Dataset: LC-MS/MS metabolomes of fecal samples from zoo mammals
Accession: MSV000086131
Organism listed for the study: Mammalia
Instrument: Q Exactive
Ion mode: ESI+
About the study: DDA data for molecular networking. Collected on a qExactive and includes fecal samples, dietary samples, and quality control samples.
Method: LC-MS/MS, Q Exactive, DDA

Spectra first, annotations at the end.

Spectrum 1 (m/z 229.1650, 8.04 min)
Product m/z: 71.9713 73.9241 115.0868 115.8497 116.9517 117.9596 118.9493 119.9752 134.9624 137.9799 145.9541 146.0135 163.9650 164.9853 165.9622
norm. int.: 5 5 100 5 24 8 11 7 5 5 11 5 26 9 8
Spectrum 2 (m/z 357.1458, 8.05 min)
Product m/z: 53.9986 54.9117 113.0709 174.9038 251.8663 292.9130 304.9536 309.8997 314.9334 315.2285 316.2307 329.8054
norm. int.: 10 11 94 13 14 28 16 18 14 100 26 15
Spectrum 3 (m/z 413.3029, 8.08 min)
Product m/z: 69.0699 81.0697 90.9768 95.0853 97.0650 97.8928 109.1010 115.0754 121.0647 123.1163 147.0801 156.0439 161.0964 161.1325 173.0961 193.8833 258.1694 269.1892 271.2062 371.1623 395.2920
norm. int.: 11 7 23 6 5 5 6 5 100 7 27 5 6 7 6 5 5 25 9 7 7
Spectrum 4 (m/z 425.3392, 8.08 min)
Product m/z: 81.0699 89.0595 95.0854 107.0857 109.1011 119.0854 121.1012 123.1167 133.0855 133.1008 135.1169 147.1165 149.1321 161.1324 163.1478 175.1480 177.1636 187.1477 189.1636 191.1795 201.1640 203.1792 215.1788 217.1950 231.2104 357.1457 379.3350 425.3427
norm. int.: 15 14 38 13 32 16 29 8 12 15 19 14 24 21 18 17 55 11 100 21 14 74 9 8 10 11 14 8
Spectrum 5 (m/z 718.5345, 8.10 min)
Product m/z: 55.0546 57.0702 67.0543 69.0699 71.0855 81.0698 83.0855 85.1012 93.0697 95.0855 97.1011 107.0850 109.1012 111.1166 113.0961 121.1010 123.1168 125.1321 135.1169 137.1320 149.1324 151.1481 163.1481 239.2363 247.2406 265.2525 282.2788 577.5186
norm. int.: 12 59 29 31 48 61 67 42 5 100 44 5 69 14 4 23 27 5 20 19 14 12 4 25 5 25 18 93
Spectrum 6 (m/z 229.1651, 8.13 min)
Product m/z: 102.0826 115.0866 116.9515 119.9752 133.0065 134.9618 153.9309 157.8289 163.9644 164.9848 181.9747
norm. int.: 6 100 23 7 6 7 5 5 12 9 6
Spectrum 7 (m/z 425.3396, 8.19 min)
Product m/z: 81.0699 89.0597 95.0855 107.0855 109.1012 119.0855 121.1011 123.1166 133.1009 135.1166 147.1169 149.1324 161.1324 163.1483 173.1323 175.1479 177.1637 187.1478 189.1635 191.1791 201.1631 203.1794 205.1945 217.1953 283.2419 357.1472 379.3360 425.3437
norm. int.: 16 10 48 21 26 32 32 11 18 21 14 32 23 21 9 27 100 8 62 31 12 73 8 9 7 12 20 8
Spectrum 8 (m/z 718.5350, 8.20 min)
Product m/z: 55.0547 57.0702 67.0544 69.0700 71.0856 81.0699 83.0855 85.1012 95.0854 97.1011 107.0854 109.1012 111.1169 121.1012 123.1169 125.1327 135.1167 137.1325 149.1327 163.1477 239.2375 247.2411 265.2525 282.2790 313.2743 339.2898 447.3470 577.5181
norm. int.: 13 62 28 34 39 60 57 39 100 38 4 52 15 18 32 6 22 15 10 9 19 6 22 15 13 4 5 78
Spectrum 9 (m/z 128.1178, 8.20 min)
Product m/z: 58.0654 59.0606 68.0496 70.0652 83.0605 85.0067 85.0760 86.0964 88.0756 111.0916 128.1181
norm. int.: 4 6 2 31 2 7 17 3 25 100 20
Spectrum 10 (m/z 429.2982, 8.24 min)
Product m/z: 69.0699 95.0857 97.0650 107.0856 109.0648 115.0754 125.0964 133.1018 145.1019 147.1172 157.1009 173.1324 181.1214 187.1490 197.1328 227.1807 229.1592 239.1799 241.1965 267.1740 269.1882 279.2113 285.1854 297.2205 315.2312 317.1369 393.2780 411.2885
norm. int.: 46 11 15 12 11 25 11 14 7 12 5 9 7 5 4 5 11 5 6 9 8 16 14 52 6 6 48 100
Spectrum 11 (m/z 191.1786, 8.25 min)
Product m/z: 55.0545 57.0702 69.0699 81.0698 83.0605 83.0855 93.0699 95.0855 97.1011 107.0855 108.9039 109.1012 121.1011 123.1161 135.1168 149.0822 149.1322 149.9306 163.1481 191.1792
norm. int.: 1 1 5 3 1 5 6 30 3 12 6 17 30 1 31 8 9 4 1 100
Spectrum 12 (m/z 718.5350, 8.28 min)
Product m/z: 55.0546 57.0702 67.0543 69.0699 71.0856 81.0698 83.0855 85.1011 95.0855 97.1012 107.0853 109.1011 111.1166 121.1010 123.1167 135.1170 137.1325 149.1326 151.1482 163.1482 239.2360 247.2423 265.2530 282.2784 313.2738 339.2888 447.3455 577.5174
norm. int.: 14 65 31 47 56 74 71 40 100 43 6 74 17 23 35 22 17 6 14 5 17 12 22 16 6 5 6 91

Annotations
1 (229.1650): Composition C10H21N4O2+; not identified further.
Peak assignments: 115.0868 = C5H11N2O+
2 (357.1458): No annotation.
3 (413.3029): No confident match or formula.
4 (425.3392): Composition C29H45O2+; not identified further. Class: Prenol lipids.
Peak assignments: 425.3427 = precursor; 379.3350 = C28H43+ (loss of CH2O2); 231.2104 = C17H27+; 217.1950 = C16H25+; 215.1788 = C16H23+; 203.1792 = C15H23+; 201.1640 = C15H21+; 191.1795 = C14H23+; 189.1636 = C14H21+; 187.1477 = C14H19+; 177.1636 = C13H21+; 175.1480 = C13H19+; 163.1478 = C12H19+; 161.1324 = C12H17+; 149.1321 = C11H17+; 147.1165 = C11H15+; 135.1169 = C10H15+; 133.1008 = C10H13+; 123.1167 = C9H15+; 121.1012 = C9H13+; 119.0854 = C9H11+; 109.1011 = C8H13+; 107.0857 = C8H11+; 95.0854 = C7H11+; 81.0699 = C6H9+
5 (718.5345): Level 3: PE 34:1 | C39H76NO8P | [M+H]+.
Peak assignments: 577.5186 = C37H69O4+; 282.2788 = C18H36NO+; 265.2525 = C18H33O+; 239.2363 = C16H31O+; 151.1481 = C11H19+; 149.1324 = C11H17+; 137.1320 = C10H17+; 135.1169 = C10H15+; 125.1321 = C9H17+; 123.1168 = C9H15+; 121.1010 = C9H13+; 113.0961 = C7H13O+; 111.1166 = C8H15+; 109.1012 = C8H13+; 107.0850 = C8H11+; 97.1011 = C7H13+; 95.0855 = C7H11+; 93.0697 = C7H9+; 85.1012 = C6H13+; 83.0855 = C6H11+; 81.0698 = C6H9+; 71.0855 = C5H11+; 69.0699 = C5H9+; 67.0543 = C5H7+; 57.0702 = C4H9+; 55.0546 = C4H7+
6 (229.1651): Composition C10H21N4O2+; not identified further.
Peak assignments: 115.0866 = C5H11N2O+
7 (425.3396): Composition C29H45O2+; not identified further. Class: Prenol lipids.
Peak assignments: 425.3437 = precursor; 379.3360 = C28H43+ (loss of CH2O2); 283.2419 = C21H31+; 217.1953 = C16H25+; 205.1945 = C15H25+; 203.1794 = C15H23+; 201.1631 = C15H21+; 191.1791 = C14H23+; 189.1635 = C14H21+; 187.1478 = C14H19+; 177.1637 = C13H21+; 175.1479 = C13H19+; 173.1323 = C13H17+; 163.1483 = C12H19+; 161.1324 = C12H17+; 149.1324 = C11H17+; 147.1169 = C11H15+; 135.1166 = C10H15+; 133.1009 = C10H13+; 123.1166 = C9H15+; 121.1011 = C9H13+; 119.0855 = C9H11+; 109.1012 = C8H13+; 107.0855 = C8H11+; 95.0855 = C7H11+; 81.0699 = C6H9+
8 (718.5350): Level 3: PE 34:1 | C39H76NO8P | [M+H]+.
Peak assignments: 577.5181 = C37H69O4+; 339.2898 = C21H39O3+; 313.2743 = C19H37O3+; 282.2790 = C18H36NO+; 265.2525 = C18H33O+; 247.2411 = C18H31+; 239.2375 = C16H31O+; 163.1477 = C12H19+; 149.1327 = C11H17+; 137.1325 = C10H17+; 135.1167 = C10H15+; 125.1327 = C9H17+; 123.1169 = C9H15+; 121.1012 = C9H13+; 111.1169 = C8H15+; 109.1012 = C8H13+; 107.0854 = C8H11+; 97.1011 = C7H13+; 95.0854 = C7H11+; 85.1012 = C6H13+; 83.0855 = C6H11+; 81.0699 = C6H9+; 71.0856 = C5H11+; 69.0700 = C5H9+; 67.0544 = C5H7+; 57.0702 = C4H9+; 55.0547 = C4H7+
9 (128.1178): Composition C6H14N3+; not identified further.
Peak assignments: 128.1181 = precursor; 111.0916 = C6H11N2+ (loss of NH3); 85.0760 = C4H9N2+ (loss of C2H5N); 70.0652 = C4H8N+ (loss of C2H6N2); 59.0606 = C2H7N2+ (loss of C4H7N); 58.0654 = C3H8N+ (loss of C3H6N2)
Structure candidates for C6H13N3 [M+H]+, most likely first: 2-(2-methyl-4,5-dihydroimidazol-1-yl)ethanamine, CC1=NCCN1CCN, p=0.10; none of these, p=0.90
10 (429.2982): Composition C27H41O4+; not identified further.
Peak assignments: 411.2885 = C27H39O3+ (loss of H2O); 393.2780 = C27H37O2+ (loss of 2 H2O); 315.2312 = C21H31O2+; 297.2205 = C21H29O+; 285.1854 = C19H25O2+; 279.2113 = C21H27+; 267.1740 = C19H23O+; 239.1799 = C18H23+; 229.1592 = C16H21O+; 197.1328 = C15H17+; 181.1214 = C11H17O2+; 173.1324 = C13H17+; 157.1009 = C12H13+; 147.1172 = C11H15+; 145.1019 = C11H13+; 133.1018 = C10H13+; 125.0964 = C8H13O+; 115.0754 = C6H11O2+; 109.0648 = C7H9O+; 107.0856 = C8H11+; 97.0650 = C6H9O+; 95.0857 = C7H11+; 69.0699 = C5H9+
11 (191.1786): Composition C14H23+; not identified further.
Peak assignments: 191.1792 = precursor; 149.1322 = C11H17+ (loss of C3H6); 135.1168 = C10H15+ (loss of C4H8); 123.1161 = C9H15+ (loss of C5H8); 121.1011 = C9H13+ (loss of C5H10); 109.1012 = C8H13+ (loss of C6H10); 107.0855 = C8H11+ (loss of C6H12); 97.1011 = C7H13+ (loss of C7H10); 95.0855 = C7H11+ (loss of C7H12); 93.0699 = C7H9+ (loss of C7H14); 83.0855 = C6H11+; 81.0698 = C6H9+; 69.0699 = C5H9+; 57.0702 = C4H9+; 55.0545 = C4H7+
12 (718.5350): phosphatidylethanolamine; PE 34:1; C39H76NO8P; [M+H]+.
Peak assignments: 577.5174 = C37H69O4+; 339.2888 = C21H39O3+; 313.2738 = C19H37O3+; 282.2784 = C18H36NO+; 265.2530 = C18H33O+; 247.2423 = C18H31+; 239.2360 = C16H31O+; 163.1482 = C12H19+; 151.1482 = C11H19+; 149.1326 = C11H17+; 137.1325 = C10H17+; 135.1170 = C10H15+; 123.1167 = C9H15+; 121.1010 = C9H13+; 111.1166 = C8H15+; 109.1011 = C8H13+; 107.0853 = C8H11+; 97.1012 = C7H13+; 95.0855 = C7H11+; 85.1011 = C6H13+; 83.0855 = C6H11+; 81.0698 = C6H9+; 71.0856 = C5H11+; 69.0699 = C5H9+; 67.0543 = C5H7+; 57.0702 = C4H9+; 55.0546 = C4H7+
